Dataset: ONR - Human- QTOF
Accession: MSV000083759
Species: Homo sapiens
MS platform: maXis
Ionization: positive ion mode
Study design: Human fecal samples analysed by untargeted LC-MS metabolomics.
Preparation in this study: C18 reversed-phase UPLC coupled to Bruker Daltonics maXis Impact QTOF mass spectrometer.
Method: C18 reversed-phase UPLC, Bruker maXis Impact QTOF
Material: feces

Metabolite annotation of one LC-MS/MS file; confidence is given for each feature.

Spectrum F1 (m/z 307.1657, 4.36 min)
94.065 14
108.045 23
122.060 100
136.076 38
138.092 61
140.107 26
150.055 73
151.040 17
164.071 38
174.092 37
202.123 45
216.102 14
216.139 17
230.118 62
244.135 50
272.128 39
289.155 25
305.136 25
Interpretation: Ion formula C16H23N2O4+; adduct and structure open.
Peaks: m/z 94.065 C6H8N+ | m/z 108.045 C6H6NO+ | m/z 122.060 C7H8NO+ | m/z 136.076 C8H10NO+ | m/z 138.092 C8H12NO+ | m/z 140.107 C8H14NO+ | m/z 150.055 C8H8NO2+ | m/z 151.040 C8H7O3+ | m/z 164.071 C9H10NO2+ | m/z 174.092 C11H12NO+ | m/z 202.123 C13H16NO+ | m/z 216.102 C13H14NO2+ (C3H9NO2 lost) | m/z 216.139 C14H18NO+ (C2H5NO3 lost) | m/z 230.118 C14H16NO2+ (C2H7NO2 lost) | m/z 244.135 C15H18NO2+ (CH5NO2 lost) | m/z 272.128 C16H18NO3+ (H2O + NH3 lost) | m/z 289.155 C16H21N2O3+ (H2O lost)

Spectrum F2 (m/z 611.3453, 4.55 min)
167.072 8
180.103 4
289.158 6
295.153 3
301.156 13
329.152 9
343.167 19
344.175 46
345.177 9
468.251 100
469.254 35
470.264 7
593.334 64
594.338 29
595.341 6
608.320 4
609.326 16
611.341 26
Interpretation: C33H47N4O7+; most likely C33H46N4O7 as [M+H]+. No structure assigned. Likely class: Tetrapyrroles and derivatives.
Peaks: m/z 167.072 C9H11O3+ | m/z 180.103 C10H14NO2+ | m/z 470.264 C26H36N3O5+ | m/z 593.334 C33H45N4O6+ (H2O lost) | m/z 611.341 precursor
Candidates for C33H46N4O7 [M+H]+, with the chance of each: CCC1C(C=C2NC(Cc3[nH]c(CC4NC(=O)C(C(C)O)=C4C)c(C)c3CCC(=O)O)=C(CCC(=O)O)C2C)NC(=O)C1C (0.06) | CC=C1C(O)NC(Cc2[nH]c(C=c3[nH]c(=C(O)C4NC(=O)C(C)C4CC)c(C)c3CCC(=O)O)c(CCC(=O)O)c2C)C1C (0.06) | none of these (0.88)

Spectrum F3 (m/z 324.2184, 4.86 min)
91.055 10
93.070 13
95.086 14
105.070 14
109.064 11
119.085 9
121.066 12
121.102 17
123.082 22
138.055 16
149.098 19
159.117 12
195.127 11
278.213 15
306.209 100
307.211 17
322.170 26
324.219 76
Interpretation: C18H30NO4+; most likely C18H29NO4 as [M+H]+. No structure assigned.
Peaks: m/z 91.055 C7H7+ | m/z 93.070 C7H9+ | m/z 95.086 C7H11+ | m/z 105.070 C8H9+ | m/z 109.064 C7H9O+ | m/z 119.085 C9H11+ | m/z 121.066 C8H9O+ | m/z 121.102 C9H13+ | m/z 123.082 C8H11O+ | m/z 138.055 C7H8NO2+ | m/z 149.098 C10H13O+ | m/z 159.117 C12H15+ | m/z 278.213 C17H28NO2+ (CH2O2 lost) | m/z 306.209 C18H28NO3+ (H2O lost) | m/z 324.219 precursor

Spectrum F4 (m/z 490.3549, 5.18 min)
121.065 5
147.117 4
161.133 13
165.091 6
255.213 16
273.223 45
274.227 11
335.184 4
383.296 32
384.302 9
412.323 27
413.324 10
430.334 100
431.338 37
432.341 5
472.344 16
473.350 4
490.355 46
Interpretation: C29H48NO5+; most likely C29H47NO5 as [M+H]+. No structure assigned.
Peaks: m/z 121.065 C8H9O+ | m/z 147.117 C11H15+ | m/z 161.133 C12H17+ | m/z 165.091 C10H13O2+ | m/z 255.213 C19H27+ | m/z 273.223 C19H29O+ | m/z 335.184 C19H27O5+ | m/z 383.296 C26H39O2+ | m/z 412.323 C27H42NO2+ (C2H6O3 lost) | m/z 430.334 C27H44NO3+ (C2H4O2 lost) | m/z 472.344 C29H46NO4+ (H2O lost) | m/z 490.355 precursor
Candidates for C29H47NO5 [M+H]+, with the chance of each: CC(=O)OC1CC(CO)CNC12OC1CC3C4CCC5CC(O)CCC5(C)C4CCC3(C)C1C2C (in silico) (0.15) | CC(=O)OC1CCC2(C)C(CCC3C2CCC2(C)C3CC3OC4(NCC(CO)CC4O)C(C)C32)C1 (in silico) (0.03) | none of these (0.82)

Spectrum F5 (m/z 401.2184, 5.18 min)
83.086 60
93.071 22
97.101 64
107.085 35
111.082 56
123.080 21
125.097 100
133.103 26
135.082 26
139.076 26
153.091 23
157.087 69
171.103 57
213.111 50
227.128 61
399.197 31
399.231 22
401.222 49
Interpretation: Ion formula C20H33O8+; adduct and structure open.
Peaks: m/z 83.086 C6H11+ | m/z 93.071 C7H9+ | m/z 97.101 C7H13+ | m/z 107.085 C8H11+ | m/z 111.082 C7H11O+ | m/z 123.080 C8H11O+ | m/z 125.097 C8H13O+ | m/z 133.103 C10H13+ | m/z 135.082 C9H11O+ | m/z 139.076 C8H11O2+ | m/z 153.091 C9H13O2+ | m/z 157.087 C8H13O3+ | m/z 171.103 C9H15O3+ | m/z 213.111 C11H17O4+ | m/z 227.128 C12H19O4+ | m/z 401.222 precursor
